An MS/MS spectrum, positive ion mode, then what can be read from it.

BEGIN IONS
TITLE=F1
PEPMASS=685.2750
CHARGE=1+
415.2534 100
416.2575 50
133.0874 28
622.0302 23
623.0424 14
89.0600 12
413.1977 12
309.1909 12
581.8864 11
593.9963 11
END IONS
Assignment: Ion C36H40F3N2O8+; neutral C36H39F3N2O8, RDBE 17; structure open. Eluted at 2.8 min.
Peaks:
  309.1909 = C14H29O7+

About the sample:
Species: Homo sapiens
Instrument: maXis impact HD
Study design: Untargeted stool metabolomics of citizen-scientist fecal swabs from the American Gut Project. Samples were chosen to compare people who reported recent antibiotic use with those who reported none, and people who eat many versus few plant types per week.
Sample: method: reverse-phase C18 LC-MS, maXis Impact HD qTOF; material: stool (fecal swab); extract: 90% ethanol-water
Title: American Gut Phase 1 - Metabolomics
